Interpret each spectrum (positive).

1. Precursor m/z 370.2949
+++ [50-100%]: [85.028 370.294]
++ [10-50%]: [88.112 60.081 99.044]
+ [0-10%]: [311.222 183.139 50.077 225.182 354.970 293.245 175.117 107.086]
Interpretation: Lipid: CAR 14:1 (C21H39NO4, [M+H]+). Retention 1.3 min. Collision energy 30.
Annotated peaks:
  370.294 = C21H40NO4+ precursor
  311.222 = C18H31O4+ (C3H9N lost)
  107.086 = C8H11+
  99.044 = C5H7O2+
  88.112 = C5H14N+
  85.028 = C4H5O2+
  60.081 = C3H10N+

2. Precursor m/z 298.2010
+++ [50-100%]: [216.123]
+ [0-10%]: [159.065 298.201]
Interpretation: Composition C16H28NO4+; not identified further. Estimated probability 1.00. Retention 1.2 min. Collision energy 30.
Annotated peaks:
  298.201 = C16H28NO4+ precursor
  216.123 = C10H18NO4+ (C6H10 lost)
  159.065 = C7H11O4+

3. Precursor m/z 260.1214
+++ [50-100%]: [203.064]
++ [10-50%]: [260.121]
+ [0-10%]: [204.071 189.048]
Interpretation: Formula only (level 4): C14H17N3S, [M+H]+. Retention 1.1 min. Collision energy 30.
Annotated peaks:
  260.121 = C14H18N3S+ precursor
  203.064 = C11H11N2S+ (C3H7N lost)
  189.048 = C10H9N2S+ (C4H9N lost)

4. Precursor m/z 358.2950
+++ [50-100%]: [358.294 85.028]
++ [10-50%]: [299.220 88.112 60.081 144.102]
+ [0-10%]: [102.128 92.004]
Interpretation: Composition C20H40NO4+; not identified further. Class: Fatty Acyls. Estimated probability 1.00. Retention 1.4 min. Collision energy 30.
Annotated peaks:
  358.294 = C20H40NO4+ precursor
  299.220 = C17H31O4+ (C3H9N lost)
  144.102 = C7H14NO2+
  102.128 = C6H16N+
  88.112 = C5H14N+
  85.028 = C4H5O2+
  60.081 = C3H10N+

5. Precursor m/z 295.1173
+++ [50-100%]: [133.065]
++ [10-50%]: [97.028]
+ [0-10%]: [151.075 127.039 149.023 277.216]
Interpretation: Composition C15H19O6+; not identified further. Estimated probability 0.99. Retention 1.2 min. Collision energy 30.
Annotated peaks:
  151.075 = C9H11O2+
  133.065 = C9H9O+
  127.039 = C6H7O3+
  97.028 = C5H5O2+

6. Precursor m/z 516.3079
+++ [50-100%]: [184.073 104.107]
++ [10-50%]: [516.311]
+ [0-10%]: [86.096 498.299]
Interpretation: LPC 18:4, C26H46NO7P, [M+H]+; lysophosphatidylcholine by its class-specific fragments. Retention 1.5 min. Collision energy 30.
Annotated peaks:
  516.311 = C26H47NO7P+ precursor
  184.073 = C5H15NO4P+
  104.107 = C5H14NO+
  86.096 = C5H12N+

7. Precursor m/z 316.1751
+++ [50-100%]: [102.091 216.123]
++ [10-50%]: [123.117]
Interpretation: Composition C15H26NO6+; not identified further. Estimated probability 0.94. Retention 1.4 min. Collision energy 30.
Annotated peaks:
  216.123 = C10H18NO4+
  123.117 = C9H15+
  102.091 = C5H12NO+

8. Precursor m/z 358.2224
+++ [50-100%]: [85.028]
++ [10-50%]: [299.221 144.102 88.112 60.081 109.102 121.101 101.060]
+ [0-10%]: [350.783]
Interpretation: Composition C18H32NO6+; not identified further. Estimated probability 0.98. Retention 1.4 min. Collision energy 30.
Annotated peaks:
  299.221 = C17H31O4+ (CHNO2 lost)
  144.102 = C7H14NO2+
  121.101 = C9H13+
  109.102 = C8H13+
  101.060 = C5H9O2+
  88.112 = C5H14N+
  85.028 = C4H5O2+
  60.081 = C3H10N+

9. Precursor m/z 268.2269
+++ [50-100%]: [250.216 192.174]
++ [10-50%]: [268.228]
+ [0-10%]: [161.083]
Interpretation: Composition C16H30NO2+; not identified further. Estimated probability 1.00. Retention 1.3 min. Collision energy 30.
Annotated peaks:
  268.228 = C16H30NO2+ precursor
  250.216 = C16H28NO+ (H2O lost)
  192.174 = C13H22N+ (C3H8O2 lost)

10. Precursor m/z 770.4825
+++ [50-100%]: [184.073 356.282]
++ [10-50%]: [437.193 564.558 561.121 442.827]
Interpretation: No confident match or formula. Retention 1.2 min. Collision energy 30.

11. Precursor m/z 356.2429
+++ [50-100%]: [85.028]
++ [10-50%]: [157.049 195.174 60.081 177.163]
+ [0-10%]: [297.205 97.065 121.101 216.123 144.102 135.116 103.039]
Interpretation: CAR 12:2;O, C19H33NO5, [M+H]+; acylcarnitine by its class-specific fragments. Retention 1.2 min. Collision energy 30.
Annotated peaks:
  297.205 = C17H29O4+ (C2H5NO lost)
  216.123 = C10H18NO4+
  195.174 = C13H23O+
  177.163 = C13H21+
  157.049 = C7H9O4+
  144.102 = C7H14NO2+
  121.101 = C9H13+
  97.065 = C6H9O+
  85.028 = C4H5O2+
  60.081 = C3H10N+

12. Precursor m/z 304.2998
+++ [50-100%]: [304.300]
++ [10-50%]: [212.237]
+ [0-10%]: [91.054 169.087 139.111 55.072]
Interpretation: Composition C21H38N+; not identified further. Estimated probability 1.00. Retention 1.4 min. Collision energy 30.
Annotated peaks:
  304.300 = C21H38N+ precursor
  212.237 = C14H30N+ (C7H8 lost)
  91.054 = C7H7+

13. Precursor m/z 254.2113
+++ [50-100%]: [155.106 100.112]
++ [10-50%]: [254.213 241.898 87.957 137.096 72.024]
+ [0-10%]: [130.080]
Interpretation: Composition C15H28NO2+; not identified further. Estimated probability 0.99. Retention 1.3 min. Collision energy 30.
Annotated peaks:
  254.213 = C15H28NO2+ precursor
  155.106 = C9H15O2+ (C6H13N lost)
  137.096 = C9H13O+
  100.112 = C6H14N+

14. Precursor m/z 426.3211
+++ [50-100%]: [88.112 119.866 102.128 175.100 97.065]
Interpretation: Composition C24H44NO5+; not identified further. Estimated probability 0.95. Retention 1.5 min. Collision energy 30.
Ranked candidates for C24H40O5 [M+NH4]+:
  Muricholic acid, CC(CCC(=O)O)C1CCC2C3C(O)C(O)C4CC(O)CCC4(C)C3CCC12C (30%)
  something else (70%)
Annotated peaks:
  102.128 = C6H16N+
  97.065 = C6H9O+
  88.112 = C5H14N+

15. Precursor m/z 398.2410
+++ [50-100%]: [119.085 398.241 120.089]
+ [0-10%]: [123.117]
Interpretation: Composition C21H33N3NaO3+; not identified further. This ion alone may not settle the call. Estimated probability 0.91. Retention 1.1 min. Collision energy 30.
Annotated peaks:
  398.241 = C21H33N3NaO3+ precursor
  119.085 = C9H11+

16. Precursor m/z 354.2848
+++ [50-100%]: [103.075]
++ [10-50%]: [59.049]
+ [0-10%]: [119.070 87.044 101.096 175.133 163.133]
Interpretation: C17H40NO6+; most likely C17H36O6 as [M+NH4]+. No structure assigned. Estimated probability 0.94. Retention 1.5 min. Collision energy 30.
Ranked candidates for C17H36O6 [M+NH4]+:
  CCCCOCCOCCOCOCCOCCOCCCC (42%)
  something else (58%)
Annotated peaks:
  119.070 = C5H11O3+
  103.075 = C5H11O2+
  101.096 = C6H13O+
  87.044 = C4H7O2+
  59.049 = C3H7O+

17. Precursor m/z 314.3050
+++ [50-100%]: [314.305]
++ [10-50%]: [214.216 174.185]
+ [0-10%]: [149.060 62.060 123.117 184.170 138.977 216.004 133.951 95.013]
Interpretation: C19H40NO2+; most likely C19H39NO2 as [M+H]+. No structure assigned. Estimated probability 0.97. Retention 1.2 min. Collision energy 30.
Annotated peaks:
  314.305 = C19H40NO2+ precursor
  214.216 = C13H28NO+
  184.170 = C11H22NO+
  174.185 = C10H24NO+
  123.117 = C9H15+
  62.060 = C2H8NO+

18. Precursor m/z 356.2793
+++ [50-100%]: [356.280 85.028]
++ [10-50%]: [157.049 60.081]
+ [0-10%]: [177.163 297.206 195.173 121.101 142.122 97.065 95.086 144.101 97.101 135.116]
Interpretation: Fragments are those of a acylcarnitine. Mass fits CAR 13:1, C20H37NO4, as [M+H]+. Retention 1.1 min. Collision energy 30.
Annotated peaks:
  356.280 = C20H38NO4+ precursor
  297.206 = C17H29O4+ (C3H9N lost)
  195.173 = C13H23O+
  177.163 = C13H21+
  157.049 = C7H9O4+
  144.101 = C7H14NO2+
  142.122 = C8H16NO+
  121.101 = C9H13+
  97.065 = C6H9O+
  95.086 = C7H11+
  85.028 = C4H5O2+
  60.081 = C3H10N+

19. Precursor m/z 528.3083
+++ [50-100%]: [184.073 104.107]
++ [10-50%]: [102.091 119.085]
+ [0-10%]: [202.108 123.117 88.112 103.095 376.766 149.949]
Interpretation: Level 3: LPC 19:5 | C27H46NO7P | [M+H]+. Retention 1.5 min. Collision energy 30.
Annotated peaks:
  202.108 = C9H16NO4+
  184.073 = C5H15NO4P+
  123.117 = C9H15+
  119.085 = C9H11+
  104.107 = C5H14NO+
  102.091 = C5H12NO+
  88.112 = C5H14N+

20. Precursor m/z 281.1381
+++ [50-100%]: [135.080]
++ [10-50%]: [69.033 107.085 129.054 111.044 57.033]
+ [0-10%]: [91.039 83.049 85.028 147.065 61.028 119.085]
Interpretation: Composition C15H21O5+; not identified further. Estimated probability 1.00. Retention 1.2 min. Collision energy 30.
Ranked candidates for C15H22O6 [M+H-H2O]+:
  Cc1ccc(C2OC(CO)C(O)C(C(O)CO)O2)cc1C (27%)
  Cc1ccc(C2OCC(O)C(C(O)C(O)CO)O2)cc1C (9%)
  Cc1ccc(C2OCC(O)C(C(O)C(O)CO)O2)c(C)c1 (7%)
  something else (57%)
Annotated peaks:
  147.065 = C6H11O4+
  135.080 = C9H11O+
  129.054 = C6H9O3+
  119.085 = C9H11+
  111.044 = C6H7O2+
  107.085 = C8H11+
  91.039 = C3H7O3+
  85.028 = C4H5O2+
  83.049 = C5H7O+
  69.033 = C4H5O+
  61.028 = C2H5O2+
  57.033 = C3H5O+

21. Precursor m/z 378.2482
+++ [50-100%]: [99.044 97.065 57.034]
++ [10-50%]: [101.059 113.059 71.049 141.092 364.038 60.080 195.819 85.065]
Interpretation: Composition C18H36NO7+; not identified further. Estimated probability 0.99. Retention 1.5 min. Collision energy 30.
Annotated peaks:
  113.059 = C6H9O2+
  101.059 = C5H9O2+
  99.044 = C5H7O2+
  97.065 = C6H9O+
  85.065 = C5H9O+
  71.049 = C4H7O+
  57.034 = C3H5O+

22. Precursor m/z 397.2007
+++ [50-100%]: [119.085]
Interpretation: Composition C24H29O5+; not identified further. Estimated probability 0.96. Retention 1.2 min. Collision energy 30.
Annotated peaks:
  119.085 = C9H11+

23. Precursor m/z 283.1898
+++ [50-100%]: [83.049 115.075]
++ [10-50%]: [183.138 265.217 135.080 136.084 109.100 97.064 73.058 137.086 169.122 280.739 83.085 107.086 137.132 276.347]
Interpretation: Composition C16H27O4+; not identified further. Estimated probability 0.95. Retention 1.2 min. Collision energy 30.
Annotated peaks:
  183.138 = C11H19O2+
  169.122 = C10H17O2+
  137.132 = C10H17+
  135.080 = C9H11O+
  115.075 = C6H11O2+
  109.100 = C8H13+
  107.086 = C8H11+
  97.064 = C6H9O+
  83.085 = C6H11+
  83.049 = C5H7O+

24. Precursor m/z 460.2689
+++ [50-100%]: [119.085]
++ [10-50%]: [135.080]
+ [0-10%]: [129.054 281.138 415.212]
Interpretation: Precursor ion composition C26H38NO6+; no structure assigned. Retention 1.2 min. Collision energy 30.
Annotated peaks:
  281.138 = C15H21O5+
  135.080 = C9H11O+
  129.054 = C6H9O3+
  119.085 = C9H11+

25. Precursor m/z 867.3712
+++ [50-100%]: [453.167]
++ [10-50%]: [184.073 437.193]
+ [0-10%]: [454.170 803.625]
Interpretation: Unknown. Retention 1.3 min. Collision energy 30.

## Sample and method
Sample origin: Caenorhabditis elegans
MS platform: Thermo Orbitrap ID-X Tribrid
Material: whole worms (day 1 adults)
Genotype: wild type
Medium: NGM plates with OP50, 51 mM NaCl
Time: day 1 adult
Method: positive mode lipidomics, C18
Sample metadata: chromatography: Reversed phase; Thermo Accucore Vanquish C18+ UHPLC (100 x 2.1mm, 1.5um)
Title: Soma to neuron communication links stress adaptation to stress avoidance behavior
